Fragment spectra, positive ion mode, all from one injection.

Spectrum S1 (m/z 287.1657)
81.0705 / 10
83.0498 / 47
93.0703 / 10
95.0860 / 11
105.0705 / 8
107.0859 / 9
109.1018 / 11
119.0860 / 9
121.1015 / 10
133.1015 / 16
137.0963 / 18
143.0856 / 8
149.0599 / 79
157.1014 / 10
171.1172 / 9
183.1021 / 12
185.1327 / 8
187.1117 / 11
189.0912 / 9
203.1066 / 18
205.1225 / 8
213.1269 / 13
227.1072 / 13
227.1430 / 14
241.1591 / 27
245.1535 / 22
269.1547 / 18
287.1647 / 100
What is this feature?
Composition C18H23O3+; not identified further. (p = 1.00). It comes off at 305 s.
Peak formulas, by exact mass: m/z 287.1647 C18H23O3+ (precursor); m/z 269.1547 C18H21O2+ loss of H2O; m/z 245.1535 C16H21O2+ loss of C2H2O; m/z 241.1591 C17H21O+ loss of CH2O2; m/z 227.1430 C16H19O+ loss of C2H4O2; m/z 227.1072 C15H15O2+ loss of C3H8O; m/z 205.1225 C13H17O2+ loss of C5H6O; m/z 203.1066 C13H15O2+ loss of C5H8O; m/z 189.0912 C12H13O2+ loss of C6H10O; m/z 187.1117 C13H15O+; m/z 185.1327 C14H17+; m/z 183.1021 C10H15O3+; m/z 171.1172 C13H15+; m/z 157.1014 C12H13+; m/z 149.0599 C9H9O2+; m/z 143.0856 C11H11+; m/z 137.0963 C9H13O+; m/z 133.1015 C10H13+; m/z 121.1015 C9H13+; m/z 119.0860 C9H11+; m/z 109.1018 C8H13+; m/z 107.0859 C8H11+; m/z 105.0705 C8H9+; m/z 95.0860 C7H11+; m/z 93.0703 C7H9+; m/z 83.0498 C5H7O+; m/z 81.0705 C6H9+

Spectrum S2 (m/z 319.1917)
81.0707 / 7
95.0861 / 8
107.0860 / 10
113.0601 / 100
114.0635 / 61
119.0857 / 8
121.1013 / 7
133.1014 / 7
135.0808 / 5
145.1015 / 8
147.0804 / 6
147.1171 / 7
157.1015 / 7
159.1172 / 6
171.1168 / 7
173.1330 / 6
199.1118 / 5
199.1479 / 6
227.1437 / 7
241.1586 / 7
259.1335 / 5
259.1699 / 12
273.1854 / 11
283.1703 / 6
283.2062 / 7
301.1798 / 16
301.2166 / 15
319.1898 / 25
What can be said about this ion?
Composition C19H27O4+; not identified further. (p = 0.99). It comes off at 306 s.
Peak formulas, by exact mass: m/z 319.1898 C19H27O4+ (precursor); m/z 301.1798 C19H25O3+ loss of H2O; m/z 283.1703 C19H23O2+ loss of 2 H2O; m/z 273.1854 C18H25O2+ loss of CH2O2; m/z 259.1699 C17H23O2+ loss of C2H4O2; m/z 259.1335 C16H19O3+ loss of C3H8O; m/z 241.1586 C17H21O+ loss of C2H6O3; m/z 227.1437 C16H19O+ loss of C3H8O3; m/z 199.1479 C15H19+; m/z 199.1118 C14H15O+; m/z 173.1330 C13H17+; m/z 171.1168 C13H15+; m/z 159.1172 C12H15+; m/z 157.1015 C12H13+; m/z 147.1171 C11H15+; m/z 147.0804 C10H11O+; m/z 145.1015 C11H13+; m/z 135.0808 C9H11O+; m/z 133.1014 C10H13+; m/z 121.1013 C9H13+; m/z 119.0857 C9H11+; m/z 113.0601 C6H9O2+; m/z 107.0860 C8H11+; m/z 95.0861 C7H11+; m/z 81.0707 C6H9+

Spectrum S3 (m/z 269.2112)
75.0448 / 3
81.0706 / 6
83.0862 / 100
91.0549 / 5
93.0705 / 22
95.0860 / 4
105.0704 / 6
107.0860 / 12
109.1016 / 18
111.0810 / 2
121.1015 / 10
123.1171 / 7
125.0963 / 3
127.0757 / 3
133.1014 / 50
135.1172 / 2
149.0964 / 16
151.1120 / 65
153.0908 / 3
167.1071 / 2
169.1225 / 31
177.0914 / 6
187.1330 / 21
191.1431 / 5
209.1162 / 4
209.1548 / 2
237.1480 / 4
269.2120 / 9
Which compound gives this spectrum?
Composition C16H29O3+; not identified further. (p = 0.99). It comes off at 308 s.
Peak formulas, by exact mass: m/z 269.2120 C16H29O3+ (precursor); m/z 191.1431 C13H19O+ loss of C3H10O2; m/z 187.1330 C10H19O3+ loss of C6H10; m/z 169.1225 C10H17O2+; m/z 151.1120 C10H15O+; m/z 133.1014 C10H13+; m/z 123.1171 C9H15+; m/z 121.1015 C9H13+; m/z 109.1016 C8H13+; m/z 107.0860 C8H11+; m/z 105.0704 C8H9+; m/z 93.0705 C7H9+; m/z 91.0549 C7H7+; m/z 83.0862 C6H11+; m/z 81.0706 C6H9+

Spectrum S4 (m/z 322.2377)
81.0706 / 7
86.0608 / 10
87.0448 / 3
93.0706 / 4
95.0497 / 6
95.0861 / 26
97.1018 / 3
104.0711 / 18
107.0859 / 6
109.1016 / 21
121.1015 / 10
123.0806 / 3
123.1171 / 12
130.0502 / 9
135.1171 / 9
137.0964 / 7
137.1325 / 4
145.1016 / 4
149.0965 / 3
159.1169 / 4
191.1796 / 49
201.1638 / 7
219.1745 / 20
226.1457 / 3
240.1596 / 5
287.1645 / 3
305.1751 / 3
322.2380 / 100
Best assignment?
Composition C19H32NO3+; not identified further. (p = 1.00). It comes off at 309 s.
Peak formulas, by exact mass: m/z 322.2380 C19H32NO3+ (precursor); m/z 240.1596 C13H22NO3+ loss of C6H10; m/z 226.1457 C12H20NO3+ loss of C7H12; m/z 219.1745 C15H23O+; m/z 201.1638 C15H21+; m/z 191.1796 C14H23+; m/z 159.1169 C12H15+; m/z 149.0965 C10H13O+; m/z 145.1016 C11H13+; m/z 137.1325 C10H17+; m/z 137.0964 C9H13O+; m/z 135.1171 C10H15+; m/z 130.0502 C5H8NO3+; m/z 123.1171 C9H15+; m/z 123.0806 C8H11O+; m/z 121.1015 C9H13+; m/z 109.1016 C8H13+; m/z 107.0859 C8H11+; m/z 104.0711 C4H10NO2+; m/z 97.1018 C7H13+; m/z 95.0861 C7H11+; m/z 95.0497 C6H7O+; m/z 93.0706 C7H9+; m/z 87.0448 C4H7O2+; m/z 86.0608 C4H8NO+; m/z 81.0706 C6H9+

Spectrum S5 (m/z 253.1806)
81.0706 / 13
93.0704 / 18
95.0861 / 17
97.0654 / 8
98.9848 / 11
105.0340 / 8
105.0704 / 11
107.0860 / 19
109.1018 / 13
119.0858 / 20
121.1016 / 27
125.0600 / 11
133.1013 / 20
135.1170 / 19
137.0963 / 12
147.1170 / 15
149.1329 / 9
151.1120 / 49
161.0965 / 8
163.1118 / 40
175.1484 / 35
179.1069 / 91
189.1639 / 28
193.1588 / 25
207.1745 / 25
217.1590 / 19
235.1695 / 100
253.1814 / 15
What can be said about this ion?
C15H25O3+; most likely C15H24O3 as [M+H]+. No structure assigned. (p = 0.90). It comes off at 311 s.
Peak formulas, by exact mass: m/z 253.1814 C15H25O3+ (precursor); m/z 235.1695 C15H23O2+ loss of H2O; m/z 217.1590 C15H21O+ loss of 2 H2O; m/z 207.1745 C14H23O+ loss of CH2O2; m/z 193.1588 C13H21O+ loss of C2H4O2; m/z 189.1639 C14H21+ loss of CH2O2 + H2O; m/z 179.1069 C11H15O2+ loss of C4H10O; m/z 175.1484 C13H19+ loss of C2H6O3; m/z 163.1118 C11H15O+ loss of C4H10O2; m/z 151.1120 C10H15O+; m/z 149.1329 C11H17+; m/z 147.1170 C11H15+; m/z 137.0963 C9H13O+; m/z 135.1170 C10H15+; m/z 133.1013 C10H13+; m/z 125.0600 C7H9O2+; m/z 121.1016 C9H13+; m/z 119.0858 C9H11+; m/z 109.1018 C8H13+; m/z 107.0860 C8H11+; m/z 105.0704 C8H9+; m/z 105.0340 C7H5O+; m/z 97.0654 C6H9O+; m/z 95.0861 C7H11+; m/z 93.0704 C7H9+; m/z 81.0706 C6H9+

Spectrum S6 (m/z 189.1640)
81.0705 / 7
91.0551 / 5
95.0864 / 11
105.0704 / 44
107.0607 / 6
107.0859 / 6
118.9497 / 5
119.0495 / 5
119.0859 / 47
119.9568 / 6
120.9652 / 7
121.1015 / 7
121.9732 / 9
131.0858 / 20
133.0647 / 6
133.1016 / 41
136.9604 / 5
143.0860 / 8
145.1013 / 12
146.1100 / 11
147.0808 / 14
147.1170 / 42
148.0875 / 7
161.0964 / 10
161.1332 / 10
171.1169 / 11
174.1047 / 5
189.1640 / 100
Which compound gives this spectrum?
Composition C14H21+; not identified further. (p = 1.00). It comes off at 312 s.
Peak formulas, by exact mass: m/z 189.1640 C14H21+ (precursor); m/z 161.1332 C12H17+ loss of C2H4; m/z 147.1170 C11H15+ loss of C3H6; m/z 146.1100 C11H14+•; m/z 145.1013 C11H13+ loss of C3H8; m/z 133.1016 C10H13+ loss of C4H8; m/z 131.0858 C10H11+ loss of C4H10; m/z 121.1015 C9H13+ loss of C5H8; m/z 119.0859 C9H11+ loss of C5H10; m/z 107.0859 C8H11+ loss of C6H10; m/z 105.0704 C8H9+ loss of C6H12; m/z 95.0864 C7H11+ loss of C7H10; m/z 91.0551 C7H7+ loss of C7H14; m/z 81.0705 C6H9+

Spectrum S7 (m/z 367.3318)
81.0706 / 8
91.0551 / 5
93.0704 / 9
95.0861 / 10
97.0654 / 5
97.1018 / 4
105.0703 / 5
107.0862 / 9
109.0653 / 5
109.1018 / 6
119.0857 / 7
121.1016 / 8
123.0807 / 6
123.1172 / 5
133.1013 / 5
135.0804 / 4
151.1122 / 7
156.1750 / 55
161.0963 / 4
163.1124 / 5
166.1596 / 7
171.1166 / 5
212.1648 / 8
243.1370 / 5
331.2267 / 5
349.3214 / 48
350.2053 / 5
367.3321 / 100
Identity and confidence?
Composition C22H43N2O2+; not identified further. (p = 0.99). It comes off at 313 s.
Peak formulas, by exact mass: m/z 367.3321 C22H43N2O2+ (precursor); m/z 349.3214 C22H41N2O+ loss of H2O; m/z 212.1648 C12H22NO2+; m/z 171.1166 C13H15+; m/z 166.1596 C11H20N+; m/z 163.1124 C11H15O+; m/z 161.0963 C11H13O+; m/z 156.1750 C10H22N+; m/z 151.1122 C10H15O+; m/z 135.0804 C9H11O+; m/z 133.1013 C10H13+; m/z 123.1172 C9H15+; m/z 123.0807 C8H11O+; m/z 121.1016 C9H13+; m/z 119.0857 C9H11+; m/z 109.1018 C8H13+; m/z 109.0653 C7H9O+; m/z 107.0862 C8H11+; m/z 105.0703 C8H9+; m/z 97.1018 C7H13+; m/z 97.0654 C6H9O+; m/z 95.0861 C7H11+; m/z 93.0704 C7H9+; m/z 91.0551 C7H7+; m/z 81.0706 C6H9+

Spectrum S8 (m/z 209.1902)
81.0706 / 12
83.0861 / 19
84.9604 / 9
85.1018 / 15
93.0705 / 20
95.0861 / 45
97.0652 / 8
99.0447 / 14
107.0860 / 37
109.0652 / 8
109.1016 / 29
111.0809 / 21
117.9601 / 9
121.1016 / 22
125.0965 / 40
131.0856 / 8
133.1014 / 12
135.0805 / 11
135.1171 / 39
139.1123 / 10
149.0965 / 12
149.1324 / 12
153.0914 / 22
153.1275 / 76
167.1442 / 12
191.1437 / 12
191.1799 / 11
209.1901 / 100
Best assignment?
Composition C14H25O+; not identified further. (p = 1.00). It comes off at 313 s.
Peak formulas, by exact mass: m/z 209.1901 C14H25O+ (precursor); m/z 191.1799 C14H23+ loss of H2O; m/z 167.1442 C11H19O+ loss of C3H6; m/z 153.1275 C10H17O+ loss of C4H8; m/z 149.1324 C11H17+ loss of C3H8O; m/z 139.1123 C9H15O+ loss of C5H10; m/z 135.1171 C10H15+ loss of C4H10O; m/z 125.0965 C8H13O+ loss of C6H12; m/z 121.1016 C9H13+ loss of C5H12O; m/z 111.0809 C7H11O+ loss of C7H14; m/z 109.1016 C8H13+; m/z 109.0652 C7H9O+; m/z 107.0860 C8H11+; m/z 97.0652 C6H9O+; m/z 95.0861 C7H11+; m/z 93.0705 C7H9+; m/z 85.1018 C6H13+; m/z 83.0861 C6H11+; m/z 81.0706 C6H9+

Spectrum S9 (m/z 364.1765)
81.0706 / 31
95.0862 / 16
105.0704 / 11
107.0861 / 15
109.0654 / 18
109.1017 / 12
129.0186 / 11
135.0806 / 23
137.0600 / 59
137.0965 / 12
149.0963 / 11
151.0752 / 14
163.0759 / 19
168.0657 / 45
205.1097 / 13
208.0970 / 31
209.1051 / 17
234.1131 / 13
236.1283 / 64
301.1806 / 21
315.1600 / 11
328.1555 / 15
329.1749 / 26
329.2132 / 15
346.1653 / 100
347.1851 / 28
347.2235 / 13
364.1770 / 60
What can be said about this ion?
Tentative composition C19H26NO6+. (p = 0.65). It comes off at 313 s.
Peak formulas, by exact mass: m/z 364.1770 C19H26NO6+ (precursor); m/z 346.1653 C19H24NO5+ loss of H2O; m/z 328.1555 C19H22NO4+ loss of 2 H2O; m/z 236.1283 C13H18NO3+; m/z 234.1131 C13H16NO3+; m/z 209.1051 C11H15NO3+•; m/z 208.0970 C11H14NO3+; m/z 205.1097 C12H15NO2+•; m/z 168.0657 C8H10NO3+; m/z 163.0759 C10H11O2+; m/z 151.0752 C9H11O2+; m/z 149.0963 C10H13O+; m/z 137.0965 C9H13O+; m/z 137.0600 C8H9O2+; m/z 135.0806 C9H11O+; m/z 129.0186 C5H5O4+; m/z 109.1017 C8H13+; m/z 109.0654 C7H9O+; m/z 107.0861 C8H11+; m/z 105.0704 C8H9+; m/z 95.0862 C7H11+; m/z 81.0706 C6H9+

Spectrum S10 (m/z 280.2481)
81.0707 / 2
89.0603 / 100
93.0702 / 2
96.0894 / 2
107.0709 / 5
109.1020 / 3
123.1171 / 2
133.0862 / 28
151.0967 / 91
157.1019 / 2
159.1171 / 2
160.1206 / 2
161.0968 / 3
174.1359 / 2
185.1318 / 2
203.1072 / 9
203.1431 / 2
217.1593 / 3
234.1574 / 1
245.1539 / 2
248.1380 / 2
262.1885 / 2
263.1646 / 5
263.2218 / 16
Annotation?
C14H34NO4+; most likely C14H30O4 as [M+NH4]+. No structure assigned. Likely class: Organooxygen compounds. (p = 0.98). It comes off at 314 s.
Peak formulas, by exact mass: m/z 263.2218 C14H31O4+ loss of NH3; m/z 151.0967 C6H15O4+; m/z 107.0709 C4H11O3+
Candidates for C14H30O4 [M+NH4]+, with the chance of each: 43% 2-[2-(2-octoxyethoxy)ethoxy]ethanol, CCCCCCCCOCCOCCOCCO; 57% none of these

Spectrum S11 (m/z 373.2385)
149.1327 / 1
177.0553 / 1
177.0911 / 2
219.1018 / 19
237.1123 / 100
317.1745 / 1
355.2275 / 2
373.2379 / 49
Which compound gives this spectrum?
Composition C23H33O4+; not identified further. (p = 1.00). It comes off at 314 s.
Peak formulas, by exact mass: m/z 373.2379 C23H33O4+ (precursor); m/z 237.1123 C13H17O4+; m/z 219.1018 C13H15O3+

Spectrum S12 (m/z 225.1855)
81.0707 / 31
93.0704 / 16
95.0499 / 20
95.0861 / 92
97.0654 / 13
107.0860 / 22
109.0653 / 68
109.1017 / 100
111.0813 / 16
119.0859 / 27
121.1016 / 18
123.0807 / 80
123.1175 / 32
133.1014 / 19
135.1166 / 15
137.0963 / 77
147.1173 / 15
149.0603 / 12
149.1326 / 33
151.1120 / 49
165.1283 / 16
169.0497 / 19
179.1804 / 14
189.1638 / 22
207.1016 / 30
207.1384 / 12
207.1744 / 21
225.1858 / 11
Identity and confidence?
Composition C14H25O2+; not identified further. (p = 1.00). It comes off at 315 s.
Peak formulas, by exact mass: m/z 225.1858 C14H25O2+ (precursor); m/z 207.1744 C14H23O+ loss of H2O; m/z 189.1638 C14H21+ loss of 2 H2O; m/z 179.1804 C13H23+ loss of CH2O2; m/z 165.1283 C11H17O+ loss of C3H8O; m/z 151.1120 C10H15O+ loss of C4H10O; m/z 149.1326 C11H17+ loss of C3H8O2; m/z 147.1173 C11H15+ loss of C3H10O2; m/z 137.0963 C9H13O+ loss of C5H12O; m/z 135.1166 C10H15+ loss of C4H10O2; m/z 123.1175 C9H15+; m/z 123.0807 C8H11O+; m/z 121.1016 C9H13+; m/z 119.0859 C9H11+; m/z 111.0813 C7H11O+; m/z 109.1017 C8H13+; m/z 109.0653 C7H9O+; m/z 107.0860 C8H11+; m/z 97.0654 C6H9O+; m/z 95.0861 C7H11+; m/z 95.0499 C6H7O+; m/z 93.0704 C7H9+; m/z 81.0707 C6H9+

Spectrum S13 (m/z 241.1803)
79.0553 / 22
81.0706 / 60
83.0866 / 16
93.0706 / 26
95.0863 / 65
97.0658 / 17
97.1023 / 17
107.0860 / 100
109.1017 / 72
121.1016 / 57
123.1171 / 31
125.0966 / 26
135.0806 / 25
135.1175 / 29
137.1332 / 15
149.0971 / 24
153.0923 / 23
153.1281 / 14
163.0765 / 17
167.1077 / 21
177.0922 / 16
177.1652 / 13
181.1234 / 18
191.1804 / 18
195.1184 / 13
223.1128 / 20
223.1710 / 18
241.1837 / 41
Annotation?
Composition C14H25O3+; not identified further. Another ion of the same compound would help confirm this. (p = 0.98). It comes off at 318 s.
Peak formulas, by exact mass: m/z 223.1710 C14H23O2+ loss of H2O; m/z 181.1234 C11H17O2+ loss of C3H8O; m/z 177.1652 C13H21+ loss of CH2O2 + H2O; m/z 167.1077 C10H15O2+ loss of C4H10O; m/z 153.1281 C10H17O+ loss of C4H8O2; m/z 153.0923 C9H13O2+ loss of C5H12O; m/z 137.1332 C10H17+; m/z 135.1175 C10H15+; m/z 125.0966 C8H13O+; m/z 123.1171 C9H15+; m/z 121.1016 C9H13+; m/z 109.1017 C8H13+; m/z 107.0860 C8H11+; m/z 97.1023 C7H13+; m/z 97.0658 C6H9O+; m/z 95.0863 C7H11+; m/z 93.0706 C7H9+; m/z 83.0866 C6H11+; m/z 81.0706 C6H9+; m/z 79.0553 C6H7+

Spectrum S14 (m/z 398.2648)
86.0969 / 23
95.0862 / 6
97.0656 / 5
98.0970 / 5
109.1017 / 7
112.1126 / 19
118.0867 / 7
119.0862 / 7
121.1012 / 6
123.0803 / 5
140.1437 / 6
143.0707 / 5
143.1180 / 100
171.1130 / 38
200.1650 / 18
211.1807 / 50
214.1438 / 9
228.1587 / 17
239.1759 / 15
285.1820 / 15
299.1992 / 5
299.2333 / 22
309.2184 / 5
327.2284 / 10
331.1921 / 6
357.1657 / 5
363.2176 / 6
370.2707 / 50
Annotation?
C20H36N3O5+; most likely C20H35N3O5 as [M+H]+. No structure assigned. Likely class: Peptidomimetics. (p = 0.99). It comes off at 321 s.
Peak formulas, by exact mass: m/z 370.2707 C19H36N3O4+ loss of CO; m/z 327.2284 C17H31N2O4+ loss of C3H5NO; m/z 309.2184 C17H29N2O3+ loss of C3H7NO2; m/z 299.2333 C16H31N2O3+ loss of C4H5NO2; m/z 299.1992 C15H27N2O4+ loss of C5H9NO; m/z 285.1820 C14H25N2O4+; m/z 239.1759 C13H23N2O2+; m/z 214.1438 C11H20NO3+; m/z 211.1807 C12H23N2O+; m/z 200.1650 C11H22NO2+; m/z 171.1130 C8H15N2O2+; m/z 143.1180 C7H15N2O+; m/z 143.0707 C7H11O3+; m/z 140.1437 C9H18N+; m/z 123.0803 C8H11O+; m/z 121.1012 C9H13+; m/z 119.0862 C9H11+; m/z 118.0867 C5H12NO2+; m/z 112.1126 C7H14N+; m/z 109.1017 C8H13+; m/z 98.0970 C6H12N+; m/z 97.0656 C6H9O+; m/z 95.0862 C7H11+; m/z 86.0969 C5H12N+

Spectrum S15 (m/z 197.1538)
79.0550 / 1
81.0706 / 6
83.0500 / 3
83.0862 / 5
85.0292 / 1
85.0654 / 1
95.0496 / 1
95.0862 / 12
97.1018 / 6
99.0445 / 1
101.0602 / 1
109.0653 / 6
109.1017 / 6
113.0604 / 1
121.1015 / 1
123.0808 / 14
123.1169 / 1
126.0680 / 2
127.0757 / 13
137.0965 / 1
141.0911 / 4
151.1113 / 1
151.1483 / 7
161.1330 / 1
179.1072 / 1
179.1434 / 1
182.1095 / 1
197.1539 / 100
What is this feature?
Composition C12H21O2+; not identified further. (p = 1.00). It comes off at 321 s.
Peak formulas, by exact mass: m/z 197.1539 C12H21O2+ (precursor); m/z 179.1434 C12H19O+ loss of H2O; m/z 161.1330 C12H17+ loss of 2 H2O; m/z 151.1483 C11H19+ loss of CH2O2; m/z 141.0911 C8H13O2+ loss of C4H8; m/z 137.0965 C9H13O+ loss of C3H8O; m/z 127.0757 C7H11O2+ loss of C5H10; m/z 123.1169 C9H15+ loss of C3H6O2; m/z 123.0808 C8H11O+ loss of C4H10O; m/z 121.1015 C9H13+ loss of C3H8O2; m/z 113.0604 C6H9O2+ loss of C6H12; m/z 109.1017 C8H13+ loss of C4H8O2; m/z 109.0653 C7H9O+ loss of C5H12O; m/z 101.0602 C5H9O2+ loss of C7H12; m/z 99.0445 C5H7O2+ loss of C7H14; m/z 97.1018 C7H13+; m/z 95.0862 C7H11+; m/z 95.0496 C6H7O+; m/z 85.0654 C5H9O+; m/z 85.0292 C4H5O2+; m/z 83.0862 C6H11+; m/z 83.0500 C5H7O+; m/z 81.0706 C6H9+; m/z 79.0550 C6H7+

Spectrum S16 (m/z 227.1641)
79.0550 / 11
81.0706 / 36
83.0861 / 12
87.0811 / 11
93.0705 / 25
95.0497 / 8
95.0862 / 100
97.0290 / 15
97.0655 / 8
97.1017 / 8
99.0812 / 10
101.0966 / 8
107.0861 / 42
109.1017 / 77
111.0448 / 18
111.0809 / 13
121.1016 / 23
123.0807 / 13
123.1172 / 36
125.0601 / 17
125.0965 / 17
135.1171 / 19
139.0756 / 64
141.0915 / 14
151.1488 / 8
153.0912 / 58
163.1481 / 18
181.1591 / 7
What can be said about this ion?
C13H23O3+; most likely C13H22O3 as [M+H]+. No structure assigned. (p = 0.93). It comes off at 322 s.
Peak formulas, by exact mass: m/z 181.1591 C12H21O+ loss of CH2O2; m/z 163.1481 C12H19+ loss of CH2O2 + H2O; m/z 153.0912 C9H13O2+ loss of C4H10O; m/z 151.1488 C11H19+ loss of C2H4O3; m/z 141.0915 C8H13O2+ loss of C5H10O; m/z 139.0756 C8H11O2+ loss of C5H12O; m/z 135.1171 C10H15+ loss of C3H8O3; m/z 125.0965 C8H13O+; m/z 125.0601 C7H9O2+; m/z 123.1172 C9H15+; m/z 123.0807 C8H11O+; m/z 121.1016 C9H13+; m/z 111.0809 C7H11O+; m/z 111.0448 C6H7O2+; m/z 109.1017 C8H13+; m/z 107.0861 C8H11+; m/z 101.0966 C6H13O+; m/z 99.0812 C6H11O+; m/z 97.1017 C7H13+; m/z 97.0655 C6H9O+; m/z 97.0290 C5H5O2+; m/z 95.0862 C7H11+; m/z 95.0497 C6H7O+; m/z 93.0705 C7H9+; m/z 87.0811 C5H11O+; m/z 83.0861 C6H11+; m/z 81.0706 C6H9+; m/z 79.0550 C6H7+

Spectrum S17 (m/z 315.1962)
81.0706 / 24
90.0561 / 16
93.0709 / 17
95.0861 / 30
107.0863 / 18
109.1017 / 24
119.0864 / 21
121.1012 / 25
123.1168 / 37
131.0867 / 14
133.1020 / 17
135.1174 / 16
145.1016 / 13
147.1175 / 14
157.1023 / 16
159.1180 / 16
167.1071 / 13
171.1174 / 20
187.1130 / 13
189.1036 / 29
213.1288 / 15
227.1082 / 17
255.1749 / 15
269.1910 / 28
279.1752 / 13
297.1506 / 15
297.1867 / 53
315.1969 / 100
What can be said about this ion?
Composition C20H27O3+; not identified further. (p = 1.00). It comes off at 324 s.
Peak formulas, by exact mass: m/z 315.1969 C20H27O3+ (precursor); m/z 297.1867 C20H25O2+ loss of H2O; m/z 279.1752 C20H23O+ loss of 2 H2O; m/z 269.1910 C19H25O+ loss of CH2O2; m/z 255.1749 C18H23O+ loss of C2H4O2; m/z 227.1082 C15H15O2+ loss of C5H12O; m/z 213.1288 C15H17O+; m/z 187.1130 C13H15O+; m/z 171.1174 C13H15+; m/z 167.1071 C10H15O2+; m/z 159.1180 C12H15+; m/z 157.1023 C12H13+; m/z 147.1175 C11H15+; m/z 145.1016 C11H13+; m/z 135.1174 C10H15+; m/z 133.1020 C10H13+; m/z 131.0867 C10H11+; m/z 123.1168 C9H15+; m/z 121.1012 C9H13+; m/z 119.0864 C9H11+; m/z 109.1017 C8H13+; m/z 107.0863 C8H11+; m/z 95.0861 C7H11+; m/z 93.0709 C7H9+; m/z 81.0706 C6H9+

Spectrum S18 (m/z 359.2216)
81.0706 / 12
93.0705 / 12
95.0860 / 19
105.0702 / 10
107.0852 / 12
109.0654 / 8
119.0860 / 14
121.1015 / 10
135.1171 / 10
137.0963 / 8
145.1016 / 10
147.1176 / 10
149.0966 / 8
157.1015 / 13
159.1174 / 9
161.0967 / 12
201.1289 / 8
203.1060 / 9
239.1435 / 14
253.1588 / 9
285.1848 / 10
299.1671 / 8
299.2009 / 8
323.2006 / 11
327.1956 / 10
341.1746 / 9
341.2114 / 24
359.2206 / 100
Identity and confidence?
Composition C22H31O4+; not identified further. (p = 1.00). It comes off at 326 s.
Peak formulas, by exact mass: m/z 359.2206 C22H31O4+ (precursor); m/z 341.2114 C22H29O3+ loss of H2O; m/z 327.1956 C21H27O3+ loss of CH4O; m/z 323.2006 C22H27O2+ loss of 2 H2O; m/z 299.2009 C20H27O2+ loss of C2H4O2; m/z 299.1671 C19H23O3+ loss of C3H8O; m/z 285.1848 C19H25O2+ loss of C3H6O2; m/z 253.1588 C18H21O+; m/z 239.1435 C17H19O+; m/z 201.1289 C14H17O+; m/z 161.0967 C11H13O+; m/z 159.1174 C12H15+; m/z 157.1015 C12H13+; m/z 149.0966 C10H13O+; m/z 147.1176 C11H15+; m/z 145.1016 C11H13+; m/z 137.0963 C9H13O+; m/z 135.1171 C10H15+; m/z 121.1015 C9H13+; m/z 119.0860 C9H11+; m/z 109.0654 C7H9O+; m/z 107.0852 C8H11+; m/z 105.0702 C8H9+; m/z 95.0860 C7H11+; m/z 93.0705 C7H9+; m/z 81.0706 C6H9+

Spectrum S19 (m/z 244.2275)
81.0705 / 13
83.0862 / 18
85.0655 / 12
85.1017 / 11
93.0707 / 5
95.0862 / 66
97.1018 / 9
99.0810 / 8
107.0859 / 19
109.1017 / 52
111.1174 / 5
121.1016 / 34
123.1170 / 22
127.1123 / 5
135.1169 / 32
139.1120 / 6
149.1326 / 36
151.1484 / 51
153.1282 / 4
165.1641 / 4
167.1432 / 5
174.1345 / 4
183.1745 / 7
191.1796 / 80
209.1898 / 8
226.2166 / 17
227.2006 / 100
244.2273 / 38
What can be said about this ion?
Composition C14H30NO2+; not identified further. (p = 1.00). It comes off at 326 s.
Peak formulas, by exact mass: m/z 244.2273 C14H30NO2+ (precursor); m/z 227.2006 C14H27O2+ loss of NH3; m/z 226.2166 C14H28NO+ loss of H2O; m/z 209.1898 C14H25O+ loss of H2O + NH3; m/z 191.1796 C14H23+ loss of 2 H2O + NH3; m/z 183.1745 C12H23O+ loss of C2H7NO; m/z 167.1432 C11H19O+ loss of C3H11NO; m/z 165.1641 C12H21+ loss of C2H9NO2; m/z 151.1484 C11H19+ loss of C3H11NO2; m/z 149.1326 C11H17+ loss of C3H13NO2; m/z 127.1123 C8H15O+; m/z 123.1170 C9H15+; m/z 121.1016 C9H13+; m/z 111.1174 C8H15+; m/z 109.1017 C8H13+; m/z 107.0859 C8H11+; m/z 99.0810 C6H11O+; m/z 97.1018 C7H13+; m/z 95.0862 C7H11+; m/z 93.0707 C7H9+; m/z 85.1017 C6H13+; m/z 85.0655 C5H9O+; m/z 83.0862 C6H11+; m/z 81.0705 C6H9+

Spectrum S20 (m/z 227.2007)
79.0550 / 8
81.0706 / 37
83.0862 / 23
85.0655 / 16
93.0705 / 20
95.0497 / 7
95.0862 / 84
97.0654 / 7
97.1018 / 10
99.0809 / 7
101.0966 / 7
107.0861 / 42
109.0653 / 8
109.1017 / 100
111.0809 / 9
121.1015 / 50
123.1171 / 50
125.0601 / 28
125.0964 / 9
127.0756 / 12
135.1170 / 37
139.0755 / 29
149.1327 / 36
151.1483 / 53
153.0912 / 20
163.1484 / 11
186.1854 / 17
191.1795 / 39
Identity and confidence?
C14H27O2+; most likely C14H26O2 as [M+H]+. No structure assigned. (p = 0.96). It comes off at 326 s.
Peak formulas, by exact mass: m/z 191.1795 C14H23+ loss of 2 H2O; m/z 163.1484 C12H19+ loss of C2H8O2; m/z 151.1483 C11H19+ loss of C3H8O2; m/z 149.1327 C11H17+ loss of C3H10O2; m/z 127.0756 C7H11O2+; m/z 125.0964 C8H13O+; m/z 123.1171 C9H15+; m/z 121.1015 C9H13+; m/z 111.0809 C7H11O+; m/z 109.1017 C8H13+; m/z 109.0653 C7H9O+; m/z 107.0861 C8H11+; m/z 101.0966 C6H13O+; m/z 99.0809 C6H11O+; m/z 97.1018 C7H13+; m/z 97.0654 C6H9O+; m/z 95.0862 C7H11+; m/z 95.0497 C6H7O+; m/z 93.0705 C7H9+; m/z 85.0655 C5H9O+; m/z 83.0862 C6H11+; m/z 81.0706 C6H9+; m/z 79.0550 C6H7+

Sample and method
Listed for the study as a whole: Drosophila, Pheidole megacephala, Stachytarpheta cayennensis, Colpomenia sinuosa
Instrument: Q Exactive
Extract: methanol (100%)
Latitude and longitude as deposited: 21.64 N, 158.06 W
Material: seawater dissolved organic matter
Method: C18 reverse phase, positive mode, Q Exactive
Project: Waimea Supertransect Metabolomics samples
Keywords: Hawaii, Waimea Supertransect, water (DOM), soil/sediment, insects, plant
